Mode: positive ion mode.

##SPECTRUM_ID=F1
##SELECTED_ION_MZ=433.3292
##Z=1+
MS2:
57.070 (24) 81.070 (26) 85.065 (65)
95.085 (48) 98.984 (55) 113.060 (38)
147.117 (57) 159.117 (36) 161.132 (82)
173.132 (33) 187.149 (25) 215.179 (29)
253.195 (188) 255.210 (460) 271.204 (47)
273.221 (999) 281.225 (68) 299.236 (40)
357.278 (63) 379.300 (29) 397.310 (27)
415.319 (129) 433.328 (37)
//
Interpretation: Ion formula C27H45O4+; adduct and structure open. tR 407 s.
Peaks: 433.328 = C27H45O4+ (precursor); 415.319 = C27H43O3+ loss of H2O; 357.278 = C24H37O2+ loss of C3H8O2; 273.221 = C19H29O+; 255.210 = C19H27+; 161.132 = C12H17+; 147.117 = C11H15+; 95.085 = C7H11+; 85.065 = C5H9O+

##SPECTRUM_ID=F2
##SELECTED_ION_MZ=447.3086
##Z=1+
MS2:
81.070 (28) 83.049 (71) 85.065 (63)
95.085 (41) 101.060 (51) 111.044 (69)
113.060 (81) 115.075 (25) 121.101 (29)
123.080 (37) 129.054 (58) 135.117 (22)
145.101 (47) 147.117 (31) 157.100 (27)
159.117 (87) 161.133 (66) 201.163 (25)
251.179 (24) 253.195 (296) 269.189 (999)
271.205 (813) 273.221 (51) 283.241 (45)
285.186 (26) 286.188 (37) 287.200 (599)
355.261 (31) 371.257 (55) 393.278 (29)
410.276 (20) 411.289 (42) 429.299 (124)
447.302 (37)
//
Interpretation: Ion formula C27H43O5+; adduct and structure open. tR 407 s.
Peaks: 429.299 = C27H41O4+ loss of H2O; 411.289 = C27H39O3+ loss of 2 H2O; 371.257 = C24H35O3+ loss of C3H8O2; 287.200 = C19H27O2+; 283.241 = C21H31+; 273.221 = C19H29O+; 271.205 = C19H27O+; 269.189 = C19H25O+; 253.195 = C19H25+; 161.133 = C12H17+; 159.117 = C12H15+; 145.101 = C11H13+; 129.054 = C6H9O3+; 113.060 = C6H9O2+; 111.044 = C6H7O2+; 101.060 = C5H9O2+; 95.085 = C7H11+; 85.065 = C5H9O+; 83.049 = C5H7O+

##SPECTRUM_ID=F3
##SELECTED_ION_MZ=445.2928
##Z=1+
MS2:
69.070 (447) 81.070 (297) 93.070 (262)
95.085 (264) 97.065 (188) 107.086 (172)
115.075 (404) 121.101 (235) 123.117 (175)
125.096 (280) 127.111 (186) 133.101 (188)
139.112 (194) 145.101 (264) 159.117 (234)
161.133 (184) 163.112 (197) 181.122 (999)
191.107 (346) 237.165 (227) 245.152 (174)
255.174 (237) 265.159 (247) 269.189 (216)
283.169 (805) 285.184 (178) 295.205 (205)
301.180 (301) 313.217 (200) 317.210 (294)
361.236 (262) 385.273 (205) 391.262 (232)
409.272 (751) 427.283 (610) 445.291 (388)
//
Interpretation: Ion formula C27H41O5+; adduct and structure open. tR 409 s.
Peaks: 445.291 = C27H41O5+ (precursor); 427.283 = C27H39O4+ loss of H2O; 409.272 = C27H37O3+ loss of 2 H2O; 391.262 = C27H35O2+ loss of 3 H2O; 385.273 = C25H37O3+ loss of C2H4O2; 361.236 = C22H33O4+ loss of C5H8O; 317.210 = C20H29O3+; 313.217 = C21H29O2+; 301.180 = C19H25O3+; 295.205 = C21H27O+; 285.184 = C19H25O2+; 283.169 = C19H23O2+; 255.174 = C18H23O+; 245.152 = C16H21O2+; 191.107 = C12H15O2+; 181.122 = C11H17O2+; 163.112 = C11H15O+; 161.133 = C12H17+; 159.117 = C12H15+; 145.101 = C11H13+; 139.112 = C9H15O+; 133.101 = C10H13+; 127.111 = C8H15O+; 125.096 = C8H13O+; 123.117 = C9H15+; 121.101 = C9H13+; 115.075 = C6H11O2+; 107.086 = C8H11+; 97.065 = C6H9O+; 95.085 = C7H11+; 93.070 = C7H9+; 81.070 = C6H9+; 69.070 = C5H9+

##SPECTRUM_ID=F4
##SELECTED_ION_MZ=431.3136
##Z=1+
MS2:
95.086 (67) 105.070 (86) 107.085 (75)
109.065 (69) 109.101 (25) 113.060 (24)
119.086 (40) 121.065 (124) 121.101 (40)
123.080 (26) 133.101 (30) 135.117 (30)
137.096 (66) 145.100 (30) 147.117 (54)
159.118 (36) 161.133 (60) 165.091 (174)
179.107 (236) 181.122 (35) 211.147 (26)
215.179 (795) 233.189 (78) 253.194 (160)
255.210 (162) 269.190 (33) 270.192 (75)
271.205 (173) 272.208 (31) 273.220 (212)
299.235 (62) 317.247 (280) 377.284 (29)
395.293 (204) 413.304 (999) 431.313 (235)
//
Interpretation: Ion formula C27H43O4+; adduct and structure open. tR 409 s.
Peaks: 431.313 = C27H43O4+ (precursor); 413.304 = C27H41O3+ loss of H2O; 395.293 = C27H39O2+ loss of 2 H2O; 317.247 = C21H33O2+; 273.220 = C19H29O+; 271.205 = C19H27O+; 255.210 = C19H27+; 253.194 = C19H25+; 233.189 = C16H25O+; 215.179 = C16H23+; 179.107 = C11H15O2+; 165.091 = C10H13O2+; 161.133 = C12H17+; 147.117 = C11H15+; 137.096 = C9H13O+; 121.101 = C9H13+; 121.065 = C8H9O+; 119.086 = C9H11+; 109.065 = C7H9O+; 107.085 = C8H11+; 105.070 = C8H9+; 95.086 = C7H11+

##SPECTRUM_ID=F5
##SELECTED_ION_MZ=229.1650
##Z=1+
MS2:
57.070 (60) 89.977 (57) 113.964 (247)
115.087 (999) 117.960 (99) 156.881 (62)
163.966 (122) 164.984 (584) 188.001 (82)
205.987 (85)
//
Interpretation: Ion formula C10H21N4O2+; adduct and structure open. tR 410 s.
Peaks: 115.087 = C5H11N2O+; 57.070 = C4H9+

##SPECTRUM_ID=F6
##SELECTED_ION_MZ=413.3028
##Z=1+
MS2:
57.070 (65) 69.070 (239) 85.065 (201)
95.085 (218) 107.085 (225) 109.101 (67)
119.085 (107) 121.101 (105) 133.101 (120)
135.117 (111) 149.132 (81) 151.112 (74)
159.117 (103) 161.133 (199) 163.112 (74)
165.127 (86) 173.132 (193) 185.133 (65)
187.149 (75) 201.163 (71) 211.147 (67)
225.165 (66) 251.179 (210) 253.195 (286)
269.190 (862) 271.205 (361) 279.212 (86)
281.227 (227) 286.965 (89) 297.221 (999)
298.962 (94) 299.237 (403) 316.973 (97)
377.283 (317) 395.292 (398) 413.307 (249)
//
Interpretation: Ion formula C27H41O3+; adduct and structure open. tR 412 s.
Peaks: 413.307 = C27H41O3+ (precursor); 377.283 = C27H37O+ loss of 2 H2O; 299.237 = C21H31O+; 297.221 = C21H29O+; 281.227 = C21H29+; 271.205 = C19H27O+; 269.190 = C19H25O+; 253.195 = C19H25+; 251.179 = C19H23+; 211.147 = C16H19+; 201.163 = C15H21+; 187.149 = C14H19+; 185.133 = C14H17+; 173.132 = C13H17+; 165.127 = C11H17O+; 163.112 = C11H15O+; 161.133 = C12H17+; 159.117 = C12H15+; 151.112 = C10H15O+; 149.132 = C11H17+; 135.117 = C10H15+; 133.101 = C10H13+; 121.101 = C9H13+; 119.085 = C9H11+; 109.101 = C8H13+; 107.085 = C8H11+; 95.085 = C7H11+; 85.065 = C5H9O+; 69.070 = C5H9+; 57.070 = C4H9+

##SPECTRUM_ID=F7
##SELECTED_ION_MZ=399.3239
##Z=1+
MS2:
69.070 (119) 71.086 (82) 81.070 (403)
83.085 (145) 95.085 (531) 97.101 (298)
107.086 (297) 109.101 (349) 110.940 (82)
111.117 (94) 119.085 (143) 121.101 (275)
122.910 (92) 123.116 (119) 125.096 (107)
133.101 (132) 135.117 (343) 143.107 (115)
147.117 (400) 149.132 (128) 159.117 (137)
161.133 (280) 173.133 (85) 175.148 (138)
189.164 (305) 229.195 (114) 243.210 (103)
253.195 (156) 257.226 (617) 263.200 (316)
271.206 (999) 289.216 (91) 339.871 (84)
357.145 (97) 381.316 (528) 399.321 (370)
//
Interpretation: Ion formula C27H43O2+; adduct and structure open. Class: Steroids and steroid derivatives. tR 413 s.
Peaks: 399.321 = C27H43O2+ (precursor); 381.316 = C27H41O+ loss of H2O; 289.216 = C19H29O2+; 271.206 = C19H27O+; 263.200 = C17H27O2+; 257.226 = C19H29+; 253.195 = C19H25+; 243.210 = C18H27+; 229.195 = C17H25+; 189.164 = C14H21+; 175.148 = C13H19+; 173.133 = C13H17+; 161.133 = C12H17+; 159.117 = C12H15+; 149.132 = C11H17+; 147.117 = C11H15+; 143.107 = C8H15O2+; 135.117 = C10H15+; 133.101 = C10H13+; 125.096 = C8H13O+; 123.116 = C9H15+; 121.101 = C9H13+; 119.085 = C9H11+; 111.117 = C8H15+; 109.101 = C8H13+; 107.086 = C8H11+; 97.101 = C7H13+; 95.085 = C7H11+; 83.085 = C6H11+; 81.070 = C6H9+; 71.086 = C5H11+; 69.070 = C5H9+

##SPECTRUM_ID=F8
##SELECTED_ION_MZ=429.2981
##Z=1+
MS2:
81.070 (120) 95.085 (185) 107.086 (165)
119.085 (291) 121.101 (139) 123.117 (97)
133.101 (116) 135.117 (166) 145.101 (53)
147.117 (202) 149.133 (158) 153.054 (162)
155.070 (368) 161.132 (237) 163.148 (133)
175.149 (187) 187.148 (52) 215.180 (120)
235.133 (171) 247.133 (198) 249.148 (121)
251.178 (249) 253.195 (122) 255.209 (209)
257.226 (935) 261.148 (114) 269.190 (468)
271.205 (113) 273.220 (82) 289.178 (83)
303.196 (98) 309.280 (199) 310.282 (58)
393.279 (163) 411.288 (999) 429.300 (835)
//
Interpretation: Ion formula C27H41O4+; adduct and structure open. tR 414 s.
Peaks: 429.300 = C27H41O4+ (precursor); 411.288 = C27H39O3+ loss of H2O; 393.279 = C27H37O2+ loss of 2 H2O; 303.196 = C19H27O3+; 271.205 = C19H27O+; 269.190 = C19H25O+; 261.148 = C16H21O3+; 257.226 = C19H29+; 253.195 = C19H25+; 251.178 = C19H23+; 249.148 = C15H21O3+; 247.133 = C15H19O3+; 235.133 = C14H19O3+; 215.180 = C16H23+; 187.148 = C14H19+; 175.149 = C13H19+; 163.148 = C12H19+; 161.132 = C12H17+; 155.070 = C8H11O3+; 153.054 = C8H9O3+; 149.133 = C11H17+; 147.117 = C11H15+; 145.101 = C11H13+; 135.117 = C10H15+; 133.101 = C10H13+; 123.117 = C9H15+; 121.101 = C9H13+; 119.085 = C9H11+; 107.086 = C8H11+; 95.085 = C7H11+; 81.070 = C6H9+

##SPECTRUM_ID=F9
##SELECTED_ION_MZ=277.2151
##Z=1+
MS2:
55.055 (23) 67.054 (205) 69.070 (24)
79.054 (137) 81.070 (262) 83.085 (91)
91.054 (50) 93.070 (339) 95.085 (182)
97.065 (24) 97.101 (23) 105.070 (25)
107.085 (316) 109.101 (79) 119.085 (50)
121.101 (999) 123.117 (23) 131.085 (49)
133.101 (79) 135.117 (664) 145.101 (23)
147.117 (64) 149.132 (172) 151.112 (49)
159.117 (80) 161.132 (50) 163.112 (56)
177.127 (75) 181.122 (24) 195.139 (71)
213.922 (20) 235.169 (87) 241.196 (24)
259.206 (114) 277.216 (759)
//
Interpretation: Ion formula C18H29O2+; adduct and structure open. tR 414 s.
Peaks: 277.216 = C18H29O2+ (precursor); 259.206 = C18H27O+ loss of H2O; 235.169 = C15H23O2+ loss of C3H6; 195.139 = C12H19O2+ loss of C6H10; 177.127 = C12H17O+; 163.112 = C11H15O+; 161.132 = C12H17+; 159.117 = C12H15+; 151.112 = C10H15O+; 149.132 = C11H17+; 147.117 = C11H15+; 135.117 = C10H15+; 133.101 = C10H13+; 131.085 = C10H11+; 121.101 = C9H13+; 119.085 = C9H11+; 109.101 = C8H13+; 107.085 = C8H11+; 95.085 = C7H11+; 93.070 = C7H9+; 91.054 = C7H7+; 83.085 = C6H11+; 81.070 = C6H9+; 79.054 = C6H7+; 67.054 = C5H7+

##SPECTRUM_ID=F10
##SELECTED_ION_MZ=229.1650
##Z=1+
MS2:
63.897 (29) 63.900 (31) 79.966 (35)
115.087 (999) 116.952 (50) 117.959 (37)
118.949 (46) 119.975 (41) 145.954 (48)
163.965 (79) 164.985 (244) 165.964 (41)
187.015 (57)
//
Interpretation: Ion formula C10H21N4O2+; adduct and structure open. tR 416 s.
Peaks: 115.087 = C5H11N2O+

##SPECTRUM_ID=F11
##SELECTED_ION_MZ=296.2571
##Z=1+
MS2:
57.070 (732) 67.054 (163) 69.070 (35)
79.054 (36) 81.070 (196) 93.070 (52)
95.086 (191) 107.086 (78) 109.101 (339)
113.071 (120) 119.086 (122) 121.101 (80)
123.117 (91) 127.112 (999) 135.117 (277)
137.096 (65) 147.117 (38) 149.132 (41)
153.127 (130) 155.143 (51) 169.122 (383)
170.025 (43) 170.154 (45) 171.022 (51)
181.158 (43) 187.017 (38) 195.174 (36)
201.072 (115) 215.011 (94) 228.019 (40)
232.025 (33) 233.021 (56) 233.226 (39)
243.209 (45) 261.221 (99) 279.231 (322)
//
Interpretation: Ion formula C18H34NO2+; adduct and structure open. tR 418 s.
Peaks: 279.231 = C18H31O2+ loss of NH3; 261.221 = C18H29O+ loss of H2O + NH3; 181.158 = C12H21O+; 170.154 = C10H20NO+; 169.122 = C10H17O2+; 155.143 = C10H19O+; 153.127 = C10H17O+; 149.132 = C11H17+; 137.096 = C9H13O+; 135.117 = C10H15+; 127.112 = C8H15O+; 123.117 = C9H15+; 121.101 = C9H13+; 119.086 = C9H11+; 109.101 = C8H13+; 107.086 = C8H11+; 95.086 = C7H11+; 93.070 = C7H9+; 81.070 = C6H9+; 67.054 = C5H7+; 57.070 = C4H9+

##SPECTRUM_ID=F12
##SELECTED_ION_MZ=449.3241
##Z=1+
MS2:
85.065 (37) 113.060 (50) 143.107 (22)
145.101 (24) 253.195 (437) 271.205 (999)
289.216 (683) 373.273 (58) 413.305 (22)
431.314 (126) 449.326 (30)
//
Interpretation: Ion formula C27H45O5+; adduct and structure open. tR 418 s.
Peaks: 449.326 = C27H45O5+ (precursor); 431.314 = C27H43O4+ loss of H2O; 373.273 = C24H37O3+ loss of C3H8O2; 289.216 = C19H29O2+; 271.205 = C19H27O+; 113.060 = C6H9O2+

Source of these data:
Sample origin: Ovis aries
MS platform: Q Exactive
This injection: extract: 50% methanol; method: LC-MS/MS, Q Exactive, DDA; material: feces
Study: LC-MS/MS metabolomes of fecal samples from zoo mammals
